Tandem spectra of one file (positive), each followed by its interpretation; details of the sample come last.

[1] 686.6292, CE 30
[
m/z: 83.0491; Int: 171 <C5H7O+>
m/z: 85.0648; Int: 264 <C5H9O+>
m/z: 95.0492; Int: 226 <C6H7O+>
m/z: 95.0853; Int: 171 <C7H11+>
m/z: 109.1013; Int: 180 <C8H13+>
m/z: 113.0595; Int: 949 <C6H9O2+>
m/z: 119.0856; Int: 161 <C9H11+>
m/z: 121.1014; Int: 126 <C9H13+>
m/z: 131.0853; Int: 166 <C10H11+>
m/z: 135.1160; Int: 169 <C10H15+>
m/z: 145.1011; Int: 160 <C11H13+>
m/z: 173.0805; Int: 550 <C8H13O4+>
m/z: 201.1628; Int: 223 <C15H21+>
m/z: 267.2104; Int: 211 <C20H27+>
m/z: 315.0671; Int: 129
m/z: 367.3206; Int: 999 <C23H43O3+>
m/z: 531.3988; Int: 118
]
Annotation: Tentative composition C41H84NO6+. Confidence 0.55. tR 971 s.

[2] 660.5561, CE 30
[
m/z: 71.0854; Int: 67 <C5H11+>
m/z: 81.0698; Int: 95 <C6H9+>
m/z: 85.1010; Int: 48 <C6H13+>
m/z: 93.0696; Int: 66 <C7H9+>
m/z: 95.0853; Int: 123 <C7H11+>
m/z: 109.1007; Int: 75 <C8H13+>
m/z: 117.0695; Int: 71 <C9H9+>
m/z: 119.0852; Int: 92 <C9H11+>
m/z: 121.1013; Int: 57 <C9H13+>
m/z: 131.0854; Int: 97 <C10H11+>
m/z: 133.1010; Int: 69 <C10H13+>
m/z: 145.1008; Int: 77 <C11H13+>
m/z: 159.1167; Int: 61 <C12H15+>
m/z: 173.1322; Int: 59 <C13H17+>
m/z: 175.1481; Int: 47 <C13H19+>
m/z: 187.1482; Int: 52 <C14H19+>
m/z: 201.1635; Int: 193 <C15H21+>
m/z: 267.2107; Int: 135 <C20H27+>
m/z: 285.2216; Int: 73 <C20H29O+>
m/z: 341.3049; Int: 999 <C21H41O3+>
m/z: 342.3101; Int: 49
m/z: 359.2582; Int: 150 <C23H35O3+>
]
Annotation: Level 3: DG 18:0_20:5 | C41H70O5 | [M+NH4]+. tR 969 s.

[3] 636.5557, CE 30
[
m/z: 86.0708; Int: 491
m/z: 93.0689; Int: 515 <C7H9+>
m/z: 95.0852; Int: 518 <C7H11+>
m/z: 326.6682; Int: 487
m/z: 339.2880; Int: 999 <C21H39O3+>
m/z: 601.5247; Int: 829
]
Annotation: C39H74NO5+; most likely C39H70O5 as [M+NH4]+. No structure assigned. Likely class: Glycerolipids. Confidence 0.91. tR 971 s.

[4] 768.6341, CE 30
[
m/z: 95.0856; Int: 33
m/z: 102.1273; Int: 66 <C6H16N+>
m/z: 184.0746; Int: 21
m/z: 238.2524; Int: 190 <C16H32N+>
m/z: 239.2564; Int: 157
m/z: 240.2595; Int: 51
m/z: 250.2527; Int: 999 <C17H32N+>
m/z: 251.2562; Int: 891
m/z: 252.2602; Int: 208
m/z: 268.2633; Int: 70 <C17H34NO+>
m/z: 269.2674; Int: 71
m/z: 339.3438; Int: 22
m/z: 357.3572; Int: 26
m/z: 577.5759; Int: 38
m/z: 578.5792; Int: 54
m/z: 588.5731; Int: 34
m/z: 589.5745; Int: 105
m/z: 590.5790; Int: 244 <C43H74+•>
m/z: 591.5883; Int: 68
m/z: 592.5939; Int: 86
m/z: 607.5828; Int: 27
m/z: 608.5924; Int: 62
]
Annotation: C45H86NO8+; most likely C45H85NO8 as [M+H]+. No structure assigned. Confidence 0.93. tR 968 s.

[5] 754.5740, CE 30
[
m/z: 95.0855; Int: 192 <C7H11+>
m/z: 136.1020; Int: 122
m/z: 363.2896; Int: 999 <C23H39O3+>
m/z: 392.2924; Int: 202 <C20H43NO4P+>
m/z: 397.4718; Int: 179
m/z: 439.5077; Int: 151
]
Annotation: Composition C43H81NO7P+; not identified further. Likely class: Glycerophospholipids. Confidence 1.00. tR 968 s.

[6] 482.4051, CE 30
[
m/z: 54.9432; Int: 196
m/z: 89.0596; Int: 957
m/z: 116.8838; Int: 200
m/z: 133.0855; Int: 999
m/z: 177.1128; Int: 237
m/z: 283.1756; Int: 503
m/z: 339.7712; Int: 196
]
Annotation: C25H56NO7+; most likely C25H52O7 as [M+NH4]+. No structure assigned. Likely class: Organooxygen compounds. Confidence 0.91. tR 969 s.
Chance of each structure for C25H52O7 [M+NH4]+: CCCCCCCCCCCCCOCCOCCOCCOCCOCCOCCO: 28% | CCCCCCCCCCCC(C)OCCOCCOCCOCCOCCOCCO (in silico): 6% | other: 66%

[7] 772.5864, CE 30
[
m/z: 81.0697; Int: 14
m/z: 83.0853; Int: 12
m/z: 86.0963; Int: 24
m/z: 95.0851; Int: 18
m/z: 97.1010; Int: 13
m/z: 109.1008; Int: 13
m/z: 124.9999; Int: 14
m/z: 184.0732; Int: 999 <C5H15NO4P+>
m/z: 631.5659; Int: 193 <C41H75O4+>
m/z: 632.5700; Int: 27
]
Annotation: Composition C43H83NO8P+; not identified further. Likely class: Glycerophospholipids. Confidence 1.00. tR 971 s.

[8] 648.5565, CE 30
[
m/z: 327.2920; Int: 885 <C23H37N+•>
m/z: 335.2557; Int: 483
m/z: 353.3041; Int: 999 <C22H41O3+>
m/z: 547.4640; Int: 427
]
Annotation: Composition C40H74NO5+; not identified further. Likely class: Glycerolipids. Confidence 0.95. tR 968 s.

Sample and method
Species: Caenorhabditis elegans
Acquired on: Thermo Orbitrap ID-X Tribrid
Genotype: wild type
Time: day 1 adult
Method: positive mode lipidomics, C18
Material: whole worms (day 1 adults)
Medium: NGM plates with OP50, 51 mM NaCl
Run details: sample source: C.Elegans tissue
Dataset: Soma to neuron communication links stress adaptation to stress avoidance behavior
